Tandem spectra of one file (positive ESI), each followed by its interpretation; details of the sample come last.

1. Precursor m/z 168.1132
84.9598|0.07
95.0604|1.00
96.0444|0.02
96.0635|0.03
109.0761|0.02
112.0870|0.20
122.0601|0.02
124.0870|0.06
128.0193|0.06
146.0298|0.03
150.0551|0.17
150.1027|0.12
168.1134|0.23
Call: [M+H]+ of C8H13N3O; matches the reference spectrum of CCC(=O)NCCc1c[nH]cn1. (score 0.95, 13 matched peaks). RT 20 s.
Peak formulas, by exact mass: 168.1134 C8H14N3O+ precursor | 150.1027 C8H12N3+ loss of H2O | 124.0870 C6H10N3+ loss of C2H4O | 122.0601 C7H8NO+ loss of CH6N2 | 112.0870 C5H10N3+ loss of C3H4O | 109.0761 C6H9N2+ loss of C2H5NO | 96.0444 C5H6NO+ loss of C3H8N2 | 95.0604 C5H7N2+ loss of C3H7NO

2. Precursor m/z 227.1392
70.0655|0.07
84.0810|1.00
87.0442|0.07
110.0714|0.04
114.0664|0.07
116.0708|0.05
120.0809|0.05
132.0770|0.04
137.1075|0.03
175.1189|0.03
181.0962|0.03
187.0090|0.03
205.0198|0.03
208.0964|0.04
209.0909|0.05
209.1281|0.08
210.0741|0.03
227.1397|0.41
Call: C11H19N2O3+; most likely C11H18N2O3 as [M+H]+. No structure assigned. Likely class: Carboxylic acids and derivatives. RT 21 s.
Peak formulas, by exact mass: 227.1397 C11H19N2O3+ precursor | 209.1281 C11H17N2O2+ loss of H2O | 120.0809 C8H10N+ | 116.0708 C5H10NO2+ | 87.0442 C4H7O2+ | 84.0810 C5H10N+ | 70.0655 C4H8N+

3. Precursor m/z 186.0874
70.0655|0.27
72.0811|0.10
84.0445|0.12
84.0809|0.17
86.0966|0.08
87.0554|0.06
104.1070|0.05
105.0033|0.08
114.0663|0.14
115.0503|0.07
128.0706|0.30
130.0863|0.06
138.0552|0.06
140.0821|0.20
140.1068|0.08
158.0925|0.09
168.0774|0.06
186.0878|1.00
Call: Composition C7H12N3O3+; not identified further. RT 19 s.
Peak formulas, by exact mass: 186.0878 C7H12N3O3+ precursor | 168.0774 C7H10N3O2+ loss of H2O | 158.0925 C6H12N3O2+ loss of CO | 140.0821 C6H10N3O+ loss of CH2O2 | 130.0863 C6H12NO2+ loss of CN2O | 128.0706 C6H10NO2+ loss of CH2N2O | 115.0503 C4H7N2O2+ loss of C3H5NO | 114.0663 C4H8N3O+ loss of C3H4O2 | 87.0554 C3H7N2O+ loss of C4H5NO2 | 86.0966 C5H12N+ loss of C2N2O3 | 84.0809 C5H10N+ | 84.0445 C4H6NO+ | 72.0811 C4H10N+ | 70.0655 C4H8N+

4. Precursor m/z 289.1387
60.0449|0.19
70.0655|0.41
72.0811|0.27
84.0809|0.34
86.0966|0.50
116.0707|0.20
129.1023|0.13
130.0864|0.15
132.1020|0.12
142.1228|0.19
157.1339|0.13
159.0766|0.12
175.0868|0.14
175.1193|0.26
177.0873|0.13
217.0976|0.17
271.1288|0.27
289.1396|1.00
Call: C12H21N2O6+; most likely C12H20N2O6 as [M+H]+. No structure assigned. RT 22 s.
Candidates for C12H20N2O6 [M+H]+, with the chance of each: 0.10 4-[6-(2,3,4-trihydroxybutyl)pyrazin-2-yl]butane-1,2,3-triol, OCC(O)C(O)Cc1cncc(CC(O)C(O)CO)n1 | 0.05 4-[5-(2,3,4-trihydroxybutyl)pyrazin-2-yl]butane-1,2,3-triol, OCC(O)C(O)Cc1cnc(CC(O)C(O)CO)cn1 (in silico) | 0.05 1-[5-(3,4-dihydroxybutyl)pyrazin-2-yl]butane-1,2,3,4-tetrol, OCC(O)CCc1cnc(C(O)C(O)C(O)CO)cn1 | 0.04 OCC(O)CC(O)c1cnc(CC(O)C(O)CO)cn1 | 0.76 something else
Peak formulas, by exact mass: 289.1396 C12H21N2O6+ precursor | 271.1288 C12H19N2O5+ loss of H2O | 217.0976 C12H13N2O2+ loss of H8O4 | 177.0873 C6H13N2O4+ | 175.0868 C10H11N2O+ | 159.0766 C6H11N2O3+ | 157.1339 C8H17N2O+ | 142.1228 C8H16NO+ | 132.1020 C6H14NO2+ | 130.0864 C6H12NO2+ | 129.1023 C6H13N2O+ | 116.0707 C5H10NO2+ | 86.0966 C5H12N+ | 84.0809 C5H10N+ | 72.0811 C4H10N+ | 70.0655 C4H8N+ | 60.0449 C2H6NO+

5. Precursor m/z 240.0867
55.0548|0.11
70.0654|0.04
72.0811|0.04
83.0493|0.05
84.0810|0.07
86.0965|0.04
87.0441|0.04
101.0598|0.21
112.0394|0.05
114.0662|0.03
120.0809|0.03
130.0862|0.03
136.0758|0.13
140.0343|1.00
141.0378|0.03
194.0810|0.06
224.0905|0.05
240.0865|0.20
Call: C11H14NO5+; most likely C11H13NO5 as [M+H]+. No structure assigned. RT 22 s.
Peak formulas, by exact mass: 240.0865 C11H14NO5+ precursor | 194.0810 C10H12NO3+ loss of CH2O2 | 140.0343 C6H6NO3+ | 136.0758 C8H10NO+ | 112.0394 C5H6NO2+ | 101.0598 C5H9O2+ | 84.0810 C5H10N+ | 83.0493 C5H7O+ | 55.0548 C4H7+
